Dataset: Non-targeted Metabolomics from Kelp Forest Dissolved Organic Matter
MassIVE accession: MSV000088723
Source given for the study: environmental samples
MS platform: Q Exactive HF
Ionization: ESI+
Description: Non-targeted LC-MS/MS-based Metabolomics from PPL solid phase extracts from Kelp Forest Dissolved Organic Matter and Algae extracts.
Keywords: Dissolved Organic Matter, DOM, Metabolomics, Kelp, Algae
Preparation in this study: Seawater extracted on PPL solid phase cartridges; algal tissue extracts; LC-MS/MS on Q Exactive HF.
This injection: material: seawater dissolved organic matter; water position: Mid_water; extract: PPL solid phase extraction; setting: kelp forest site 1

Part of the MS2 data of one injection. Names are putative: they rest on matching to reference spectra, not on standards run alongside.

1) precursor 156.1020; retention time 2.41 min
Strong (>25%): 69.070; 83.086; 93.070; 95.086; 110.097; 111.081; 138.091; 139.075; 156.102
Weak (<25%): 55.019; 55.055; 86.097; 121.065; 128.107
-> Assigned ions: 138.091 C8H12NO+, 111.081 C7H11O+, 83.086 C6H11+, 69.070 C5H9+. Composition C8H14NO2+; not identified further.

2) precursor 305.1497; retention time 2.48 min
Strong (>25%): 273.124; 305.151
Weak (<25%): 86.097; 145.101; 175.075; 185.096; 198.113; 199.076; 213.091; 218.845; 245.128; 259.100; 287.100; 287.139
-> Assigned ions: 287.139 C16H19N2O3+, 273.124 C15H17N2O3+, 245.128 C14H17N2O2+, 213.091 C14H13O2+, 199.076 C13H11O2+, 185.096 C13H13O+. Likely formula C16H20N2O4 ([M+H]+, ion C16H21N2O4+).
Structure candidates for C16H20N2O4 [M+H]+, most likely first: 13% Tomaymycin, CC=C1CC2C(OC)Nc3cc(O)c(OC)cc3C(=O)N2C1 | 87% none of these

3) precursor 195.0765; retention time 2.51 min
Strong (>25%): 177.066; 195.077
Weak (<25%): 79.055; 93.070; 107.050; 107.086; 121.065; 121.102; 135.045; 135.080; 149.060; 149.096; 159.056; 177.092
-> Assigned ions: 177.066 C9H9N2O2+, 159.056 C9H7N2O+, 135.045 C8H7O2+, 121.065 C8H9O+, 107.086 C8H11+, 93.070 C7H9+. Likely formula C9H10N2O3 ([M+H]+, ion C9H11N2O3+).

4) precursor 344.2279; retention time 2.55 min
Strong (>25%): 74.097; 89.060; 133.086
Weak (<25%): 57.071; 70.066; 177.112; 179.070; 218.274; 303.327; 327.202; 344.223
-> Fragment formulas: 133.086 C6H13O3+, 89.060 C4H9O2+. Composition C14H34NO8+; not identified further.

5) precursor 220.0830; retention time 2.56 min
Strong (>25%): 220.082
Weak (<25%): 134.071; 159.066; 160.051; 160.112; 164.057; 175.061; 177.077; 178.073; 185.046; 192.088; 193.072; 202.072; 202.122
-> Neutral losses: H2O (water) to 202.072, CO (carbon monoxide) to 192.088. Level 2: C9H9N5O2 | [M+H]+ | CCC(=O)c1cnc2[nH]c(N)nc(=O)c2n1

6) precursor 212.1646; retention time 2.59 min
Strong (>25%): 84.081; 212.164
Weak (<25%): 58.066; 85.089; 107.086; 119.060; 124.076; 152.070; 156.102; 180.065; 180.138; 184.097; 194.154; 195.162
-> Assigned ions: 107.086 C8H11+, 84.081 C5H10N+. Composition C12H22NO2+; not identified further.

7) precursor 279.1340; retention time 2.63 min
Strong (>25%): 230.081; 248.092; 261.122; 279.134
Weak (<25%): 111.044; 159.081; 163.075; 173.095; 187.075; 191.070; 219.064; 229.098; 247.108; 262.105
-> Fragments: 248.092 C13H14NO4+, 247.108 C13H15N2O3+, 230.081 C13H12NO3+. Best ion formula, uncertain: C14H19N2O4+.

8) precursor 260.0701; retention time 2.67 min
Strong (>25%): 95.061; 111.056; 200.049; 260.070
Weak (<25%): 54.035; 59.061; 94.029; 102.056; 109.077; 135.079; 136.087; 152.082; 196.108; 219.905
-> Main product ions: 200.049 C7H10N3O2S+, 152.082 C7H10N3O+, 111.056 C5H7N2O+, 95.061 C5H7N2+. Likely formula C9H13N3O4S ([M+H]+, ion C9H14N3O4S+). Class: Carboxylic acids and derivatives.

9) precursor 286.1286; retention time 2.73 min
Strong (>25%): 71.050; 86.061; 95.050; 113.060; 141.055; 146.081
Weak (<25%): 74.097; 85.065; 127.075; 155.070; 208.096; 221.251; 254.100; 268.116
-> Assigned ions: 146.081 C6H12NO3+, 141.055 C7H9O3+, 113.060 C6H9O2+, 95.050 C6H7O+. Likely formula C13H19NO6 ([M+H]+, ion C13H20NO6+).
Structure candidates for C13H19NO6 [M+H]+, most likely first: 12% COC(=O)C1CC(O)CN1C(=O)C1C(C(=O)O)C1(C)C (in silico) | 6% COC(=O)C1COCCN1C(=O)C1C(C(=O)O)C1(C)C | 4% COC(=O)C1CN(C(=O)C2C(C(=O)O)C2(C)C)CCO1 | 78% none of these

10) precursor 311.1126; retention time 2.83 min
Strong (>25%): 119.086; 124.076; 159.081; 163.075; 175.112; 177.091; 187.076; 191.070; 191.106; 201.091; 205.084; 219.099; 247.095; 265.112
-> Fragment formulas: 201.091 C13H13O2+, 187.076 C12H11O2+, 177.091 C11H13O2+, 159.081 C11H11O+. Likely formula C15H18O7 ([M+H]+, ion C15H19O7+).

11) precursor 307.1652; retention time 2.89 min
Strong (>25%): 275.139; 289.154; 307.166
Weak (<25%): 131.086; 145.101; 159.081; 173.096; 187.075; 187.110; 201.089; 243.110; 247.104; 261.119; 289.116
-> Assigned ions: 275.139 C15H19N2O3+, 173.096 C12H13O+, 145.101 C11H13+. Composition C16H23N2O4+; not identified further.

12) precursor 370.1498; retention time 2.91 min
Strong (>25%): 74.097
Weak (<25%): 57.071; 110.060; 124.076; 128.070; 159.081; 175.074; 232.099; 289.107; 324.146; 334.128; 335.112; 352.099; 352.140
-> Composition C17H24NO8+; not identified further.

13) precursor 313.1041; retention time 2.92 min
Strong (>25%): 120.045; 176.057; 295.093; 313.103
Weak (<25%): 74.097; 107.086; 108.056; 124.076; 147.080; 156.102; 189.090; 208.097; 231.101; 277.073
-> Peaks explained: 176.057 C7H6N5O+, 120.045 C7H6NO+. C14H12N6O3, seen as [M+H]+; assigned to Pteroic acid, Nc1nc(O)c2nc(CNc3ccc(C(=O)O)cc3)cnc2n1.
Structure candidates for C14H12N6O3 [M+H]+, most likely first: 96% Pteroic acid, Nc1nc(O)c2nc(CNc3ccc(C(=O)O)cc3)cnc2n1 | 4% none of these

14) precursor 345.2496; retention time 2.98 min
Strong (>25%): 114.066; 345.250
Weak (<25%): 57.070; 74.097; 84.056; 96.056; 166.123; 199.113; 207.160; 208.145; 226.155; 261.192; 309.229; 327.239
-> Fragments: 327.239 C16H31N4O3+, 226.155 C11H20N3O2+, 114.066 C4H8N3O+, 84.056 C3H6N3+. Likely formula C16H32N4O4 ([M+H]+, ion C16H33N4O4+).

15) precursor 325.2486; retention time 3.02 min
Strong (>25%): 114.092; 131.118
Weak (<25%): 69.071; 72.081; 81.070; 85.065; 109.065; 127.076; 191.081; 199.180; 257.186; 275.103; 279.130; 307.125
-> Assigned ions: 131.118 C6H15N2O+, 114.092 C6H12NO+. Composition C18H33N2O3+; not identified further.

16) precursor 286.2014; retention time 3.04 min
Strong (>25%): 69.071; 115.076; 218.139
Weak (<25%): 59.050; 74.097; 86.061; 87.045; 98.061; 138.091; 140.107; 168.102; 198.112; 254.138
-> Fragment formulas: 218.139 C10H20NO4+, 115.076 C6H11O2+, 69.071 C5H9+, 59.050 C3H7O+. Composition C15H28NO4+; not identified further.

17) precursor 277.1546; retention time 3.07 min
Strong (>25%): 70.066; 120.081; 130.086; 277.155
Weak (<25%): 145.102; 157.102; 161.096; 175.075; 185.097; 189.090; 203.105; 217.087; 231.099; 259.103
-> Main product ions: 145.102 C11H13+, 130.086 C6H12NO2+, 120.081 C8H10N+, 70.066 C4H8N+. Likely formula C15H20N2O3 ([M+H]+, ion C15H21N2O3+).

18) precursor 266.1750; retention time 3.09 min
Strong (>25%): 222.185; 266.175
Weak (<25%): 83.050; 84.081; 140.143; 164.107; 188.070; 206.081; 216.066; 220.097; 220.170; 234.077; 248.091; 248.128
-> Fragments: 222.185 C14H24NO+, 220.170 C14H22NO+, 140.143 C9H18N+, 83.050 C5H7O+. Composition C15H24NO3+; not identified further.

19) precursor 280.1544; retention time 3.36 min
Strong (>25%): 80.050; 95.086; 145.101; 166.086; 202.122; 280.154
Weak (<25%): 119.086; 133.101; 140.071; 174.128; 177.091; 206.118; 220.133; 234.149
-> Peaks explained: 202.122 C13H16NO+, 145.101 C11H13+, 95.086 C7H11+, 80.050 C5H6N+. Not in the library, but it fragments like 3-Pyrrolidineacetic acid, 2-carboxy-4-[(1Z,3E,5R)-5-carboxy-1-methyl-1,3-hexadien-1-yl]-, (2S,3S,4S)- (CC(=CC=CC(C)C(=O)O)C1CNC(C(=O)O)C1CC(=O)O) offset by -31.9898 = -O2. Formula C15H21NO4, [M+H]+. The link is tentative.

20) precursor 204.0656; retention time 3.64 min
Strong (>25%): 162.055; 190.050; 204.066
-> Peaks explained: 190.050 C10H8NO3+, 162.055 C9H8NO2+. Likely formula C11H9NO3 ([M+H]+, ion C11H10NO3+). Class: Quinolines and derivatives.

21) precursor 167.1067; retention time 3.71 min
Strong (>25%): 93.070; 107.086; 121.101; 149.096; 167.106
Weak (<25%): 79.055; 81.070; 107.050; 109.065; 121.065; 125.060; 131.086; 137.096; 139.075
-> Fragments: 149.096 C10H13O+, 121.101 C9H13+, 107.086 C8H11+, 93.070 C7H9+. Composition C10H15O2+; not identified further.

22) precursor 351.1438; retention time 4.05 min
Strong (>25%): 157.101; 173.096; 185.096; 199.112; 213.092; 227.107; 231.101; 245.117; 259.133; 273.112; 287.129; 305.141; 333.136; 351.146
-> Assigned ions: 245.117 C15H17O3+, 227.107 C15H15O2+. Likely formula C18H22O7 ([M+H]+, ion C18H23O7+).

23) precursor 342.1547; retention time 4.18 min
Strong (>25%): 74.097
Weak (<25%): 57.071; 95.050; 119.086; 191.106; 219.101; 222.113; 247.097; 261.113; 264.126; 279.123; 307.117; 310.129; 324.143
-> Assigned ions: 310.129 C15H20NO6+, 57.071 C4H9+. Composition C16H24NO7+; not identified further.

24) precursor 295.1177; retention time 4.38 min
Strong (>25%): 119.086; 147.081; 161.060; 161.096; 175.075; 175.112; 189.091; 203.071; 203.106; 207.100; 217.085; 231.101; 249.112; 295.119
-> Main product ions: 189.091 C12H13O2+, 175.075 C11H11O2+. Likely formula C15H18O6 ([M+H]+, ion C15H19O6+).

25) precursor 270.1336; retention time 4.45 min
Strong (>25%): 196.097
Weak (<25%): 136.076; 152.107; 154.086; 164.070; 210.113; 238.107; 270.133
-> Peaks explained: 196.097 C10H14NO3+, 136.076 C8H10NO+. Composition C13H20NO5+; not identified further.

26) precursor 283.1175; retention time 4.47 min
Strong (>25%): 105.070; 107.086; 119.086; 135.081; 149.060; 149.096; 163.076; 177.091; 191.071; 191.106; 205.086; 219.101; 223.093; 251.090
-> Fragments: 219.101 C13H15O3+, 205.086 C12H13O3+, 191.106 C12H15O2+, 177.091 C11H13O2+, 163.076 C10H11O2+, 135.081 C9H11O+. Likely formula C14H18O6 ([M+H]+, ion C14H19O6+).
Structure candidates for C14H18O6 [M+H]+, most likely first: 37% CC1CCC2C(=O)C(=O)OC3OC4(C)CCC1C32OO4 | 5% CC1C(=O)OC2OC3(C)CCC4CC(=O)CC1C42OO3 | 58% none of these

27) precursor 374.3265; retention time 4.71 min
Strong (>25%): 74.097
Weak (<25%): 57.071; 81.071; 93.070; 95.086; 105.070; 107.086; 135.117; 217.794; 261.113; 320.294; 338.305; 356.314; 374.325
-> Peaks explained: 81.071 C6H9+, 74.097 C4H12N+. Likely formula C21H43NO4 ([M+H]+, ion C21H44NO4+).

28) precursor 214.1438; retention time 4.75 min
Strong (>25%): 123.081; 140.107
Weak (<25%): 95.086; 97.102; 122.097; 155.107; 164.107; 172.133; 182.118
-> Composition C11H20NO3+; not identified further.

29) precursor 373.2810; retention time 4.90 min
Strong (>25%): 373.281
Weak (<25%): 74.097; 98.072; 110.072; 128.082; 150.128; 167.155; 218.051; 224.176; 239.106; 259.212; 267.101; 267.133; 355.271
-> Peaks explained: 224.176 C12H22N3O+, 128.082 C5H10N3O+. Likely formula C18H36N4O4 ([M+H]+, ion C18H37N4O4+).

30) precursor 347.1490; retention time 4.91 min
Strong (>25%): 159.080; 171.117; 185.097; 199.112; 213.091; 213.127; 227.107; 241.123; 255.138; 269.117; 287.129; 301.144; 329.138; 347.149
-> Peaks explained: 301.144 C18H21O4+, 241.123 C16H17O2+, 227.107 C15H15O2+, 213.127 C15H17O+, 213.091 C14H13O2+, 199.112 C14H15O+. Composition C19H23O6+; not identified further.

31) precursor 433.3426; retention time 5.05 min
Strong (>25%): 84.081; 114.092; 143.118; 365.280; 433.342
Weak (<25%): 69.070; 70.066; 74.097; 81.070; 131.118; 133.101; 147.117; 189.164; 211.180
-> Assigned ions: 365.280 C21H37N2O3+, 189.164 C14H21+, 143.118 C7H15N2O+, 114.092 C6H12NO+, 84.081 C5H10N+, 69.070 C5H9+. Composition C26H45N2O3+; not identified further.

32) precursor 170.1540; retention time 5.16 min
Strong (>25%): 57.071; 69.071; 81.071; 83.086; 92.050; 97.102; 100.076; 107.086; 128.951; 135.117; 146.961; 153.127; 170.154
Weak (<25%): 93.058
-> Fragments: 153.127 C10H17O+, 135.117 C10H15+, 83.086 C6H11+, 69.071 C5H9+. Composition C10H20NO+; not identified further.

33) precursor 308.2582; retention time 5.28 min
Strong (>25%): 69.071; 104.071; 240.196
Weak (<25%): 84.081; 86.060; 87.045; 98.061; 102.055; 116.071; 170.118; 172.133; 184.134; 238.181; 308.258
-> Composition C19H34NO2+; not identified further.
